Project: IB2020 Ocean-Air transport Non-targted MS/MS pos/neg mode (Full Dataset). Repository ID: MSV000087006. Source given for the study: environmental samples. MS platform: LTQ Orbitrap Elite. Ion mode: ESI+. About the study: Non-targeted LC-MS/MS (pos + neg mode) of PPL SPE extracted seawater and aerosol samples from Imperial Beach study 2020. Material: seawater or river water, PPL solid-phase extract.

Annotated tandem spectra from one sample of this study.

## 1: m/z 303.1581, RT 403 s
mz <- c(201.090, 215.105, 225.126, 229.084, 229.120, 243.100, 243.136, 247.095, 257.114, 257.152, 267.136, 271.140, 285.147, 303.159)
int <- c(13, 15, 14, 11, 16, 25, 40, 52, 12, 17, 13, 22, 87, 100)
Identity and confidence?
Composition C18H23O4+; not identified further. Estimated probability 1.00.
Peak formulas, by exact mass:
  303.159 = precursor
  285.147 = C18H21O3+ (H2O lost)
  267.136 = C18H19O2+ (2 H2O lost)
  257.152 = C17H21O2+ (CH2O2 lost)
  247.095 = C14H15O4+ (C4H8 lost)
  243.136 = C16H19O2+ (C2H4O2 lost)
  243.100 = C15H15O3+ (C3H8O lost)
  229.120 = C15H17O2+ (C3H6O2 lost)
  229.084 = C14H13O3+ (C4H10O lost)
  225.126 = C16H17O+ (C2H6O3 lost)
  215.105 = C14H15O2+ (C4H8O2 lost)
  201.090 = C13H13O2+

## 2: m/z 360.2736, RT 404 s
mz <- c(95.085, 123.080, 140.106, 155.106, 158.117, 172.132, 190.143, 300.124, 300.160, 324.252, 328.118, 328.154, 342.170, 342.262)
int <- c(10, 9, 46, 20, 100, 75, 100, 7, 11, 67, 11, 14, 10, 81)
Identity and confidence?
Ion C19H38NO5+, likely [M+H]+ of C19H37NO5; structure open. Estimated probability 0.95.
Peak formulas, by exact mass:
  342.262 = C19H36NO4+ (H2O lost)
  324.252 = C19H34NO3+ (2 H2O lost)
  190.143 = C9H20NO3+
  172.132 = C9H18NO2+
  158.117 = C8H16NO2+
  155.106 = C9H15O2+
  140.106 = C8H14NO+
  123.080 = C8H11O+
  95.085 = C7H11+

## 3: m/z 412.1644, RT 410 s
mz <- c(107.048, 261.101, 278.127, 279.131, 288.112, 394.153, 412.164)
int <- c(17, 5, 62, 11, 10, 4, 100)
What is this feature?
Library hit: Coelenteramide; C25H21N3O3; [M+H]+; O=C(Cc1ccc(O)cc1)Nc1ncc(-c2ccc(O)cc2)nc1Cc1ccccc1.
Peak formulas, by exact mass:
  412.164 = precursor
  394.153 = C25H20N3O2+ (H2O lost)
  288.112 = C18H14N3O+
  278.127 = C17H16N3O+ from *Nc1ncc(-c2ccc(O)cc2)nc1Cc1ccccc1
  261.101 = C17H13N2O+ from *c1ncc(-c2ccc(O)cc2)nc1Cc1ccccc1
  107.048 = C7H7O+ hydroxybenzyl

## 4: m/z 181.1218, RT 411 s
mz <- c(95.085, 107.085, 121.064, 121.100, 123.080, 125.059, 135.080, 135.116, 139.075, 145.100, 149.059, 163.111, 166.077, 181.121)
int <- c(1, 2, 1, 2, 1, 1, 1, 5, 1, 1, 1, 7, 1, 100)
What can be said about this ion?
Tentative: Dihydroactinidiolide (C11H16O2, [M+H]+), C1(C)(C)CCCC2(C)OC(=O)C=C12, or a close isomer.
Peak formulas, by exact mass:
  181.121 = precursor
  163.111 = C11H15O+ (H2O lost)
  145.100 = C11H13+ (2 H2O lost)
  139.075 = C8H11O2+ (C3H6 lost)
  135.116 = C10H15+ (CH2O2 lost)
  125.059 = C7H9O2+ (C4H8 lost)
  123.080 = C8H11O+ (C3H6O lost)
  121.100 = C9H13+ (C2H4O2 lost)
  107.085 = C8H11+ (C3H6O2 lost)
  95.085 = C7H11+ (C4H6O2 lost)

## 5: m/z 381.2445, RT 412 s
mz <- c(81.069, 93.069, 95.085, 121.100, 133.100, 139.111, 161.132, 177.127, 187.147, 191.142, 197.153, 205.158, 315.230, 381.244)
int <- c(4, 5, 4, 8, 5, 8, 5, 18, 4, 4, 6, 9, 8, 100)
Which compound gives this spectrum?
The ion is best explained as C22H37O3S+.
Peak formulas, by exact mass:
  381.244 = precursor
  315.230 = C21H31O2+ (CH6OS lost)
  205.158 = C14H21O+
  197.153 = C12H21O2+
  191.142 = C13H19O+
  187.147 = C14H19+
  177.127 = C12H17O+
  161.132 = C12H17+
  139.111 = C9H15O+
  133.100 = C10H13+
  121.100 = C9H13+
  95.085 = C7H11+
  93.069 = C7H9+
  81.069 = C6H9+

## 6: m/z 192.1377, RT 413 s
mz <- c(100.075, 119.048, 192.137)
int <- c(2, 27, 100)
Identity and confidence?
Composition C12H18NO+; not identified further. Estimated probability 1.00.
Peak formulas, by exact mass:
  192.137 = precursor
  119.048 = C8H7O+ (C4H11N lost)
  100.075 = C5H10NO+ (C7H8 lost)

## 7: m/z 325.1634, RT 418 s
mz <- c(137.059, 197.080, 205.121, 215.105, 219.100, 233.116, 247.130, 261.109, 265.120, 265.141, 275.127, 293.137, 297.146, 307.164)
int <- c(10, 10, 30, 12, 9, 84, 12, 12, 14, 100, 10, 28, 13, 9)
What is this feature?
Ion C17H25O6+, likely [M+H]+ of C17H24O6; structure open. Estimated probability 0.91.
Peak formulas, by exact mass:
  293.137 = C16H21O5+ (CH4O lost)
  265.141 = C15H21O4+ (C2H4O2 lost)
  233.116 = C14H17O3+ (C3H8O3 lost)
  219.100 = C13H15O3+
  215.105 = C14H15O2+
  205.121 = C13H17O2+
  197.080 = C10H13O4+
  137.059 = C8H9O2+

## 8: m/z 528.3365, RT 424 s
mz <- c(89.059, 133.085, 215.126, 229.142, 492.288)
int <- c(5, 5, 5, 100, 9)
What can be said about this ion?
Ion C24H50NO11+, likely [M+NH4]+ of C24H46O11; structure open. Estimated probability 0.91.
Peak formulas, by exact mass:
  229.142 = C12H21O4+
  215.126 = C11H19O4+
  133.085 = C6H13O3+
  89.059 = C4H9O2+

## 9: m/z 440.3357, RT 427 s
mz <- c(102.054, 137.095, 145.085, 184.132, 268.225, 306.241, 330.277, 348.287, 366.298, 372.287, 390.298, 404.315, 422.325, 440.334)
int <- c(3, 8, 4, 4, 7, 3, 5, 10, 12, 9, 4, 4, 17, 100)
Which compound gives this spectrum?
Composition C25H46NO5+; not identified further. Estimated probability 0.99.
Peak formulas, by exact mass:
  440.334 = precursor
  422.325 = C25H44NO4+ (H2O lost)
  390.298 = C24H40NO3+ (CH6O2 lost)
  372.287 = C24H38NO2+ (CH8O3 lost)
  366.298 = C22H40NO3+ (C3H6O2 lost)
  348.287 = C22H38NO2+ (C3H8O3 lost)
  330.277 = C22H36NO+
  306.241 = C19H32NO2+
  268.225 = C16H30NO2+
  184.132 = C10H18NO2+
  145.085 = C7H13O3+
  137.095 = C9H13O+
  102.054 = C4H8NO2+

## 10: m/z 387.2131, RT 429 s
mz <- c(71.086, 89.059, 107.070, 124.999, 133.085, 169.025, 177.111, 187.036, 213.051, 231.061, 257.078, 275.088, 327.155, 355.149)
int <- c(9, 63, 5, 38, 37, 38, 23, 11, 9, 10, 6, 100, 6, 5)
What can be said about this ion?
Ion C16H36O8P+, likely [M+H]+ of C16H35O8P; structure open. Estimated probability 0.97.
Peak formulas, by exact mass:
  327.155 = C13H28O7P+ (C3H8O lost)
  275.088 = C8H20O8P+
  257.078 = C8H18O7P+
  231.061 = C6H16O7P+
  213.051 = C6H14O6P+
  187.036 = C4H12O6P+
  177.111 = C8H17O4+
  169.025 = C4H10O5P+
  133.085 = C6H13O3+
  124.999 = C2H6O4P+
  107.070 = C4H11O3+
  89.059 = C4H9O2+
  71.086 = C5H11+

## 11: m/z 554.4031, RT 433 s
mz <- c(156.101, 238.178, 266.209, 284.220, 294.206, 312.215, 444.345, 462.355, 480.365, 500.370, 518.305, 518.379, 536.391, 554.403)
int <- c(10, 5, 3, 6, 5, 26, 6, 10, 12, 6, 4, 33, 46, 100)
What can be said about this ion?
Ion C31H56NO7+, likely [M+H]+ of C31H55NO7; structure open. Estimated probability 0.72.
Peak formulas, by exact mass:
  554.403 = precursor
  536.391 = C31H54NO6+ (H2O lost)
  518.379 = C31H52NO5+ (2 H2O lost)
  500.370 = C31H50NO4+ (3 H2O lost)
  480.365 = C28H50NO5+ (C3H6O2 lost)
  462.355 = C28H48NO4+ (C3H8O3 lost)
  444.345 = C28H46NO3+
  312.215 = C17H30NO4+
  284.220 = C16H30NO3+
  266.209 = C16H28NO2+
  238.178 = C14H24NO2+
  156.101 = C8H14NO2+

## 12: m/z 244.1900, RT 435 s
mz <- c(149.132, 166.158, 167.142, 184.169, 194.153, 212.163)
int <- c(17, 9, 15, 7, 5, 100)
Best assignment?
Ion C13H26NO3+, likely [M+H]+ of C13H25NO3; structure open. Class: Fatty Acyls. Estimated probability 0.98.
Peak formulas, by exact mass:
  212.163 = C12H22NO2+ (CH4O lost)
  194.153 = C12H20NO+ (CH6O2 lost)
  184.169 = C11H22NO+ (C2H4O2 lost)
  167.142 = C11H19O+ (C2H7NO2 lost)
  166.158 = C11H20N+ (C2H6O3 lost)
  149.132 = C11H17+ (C2H9NO3 lost)
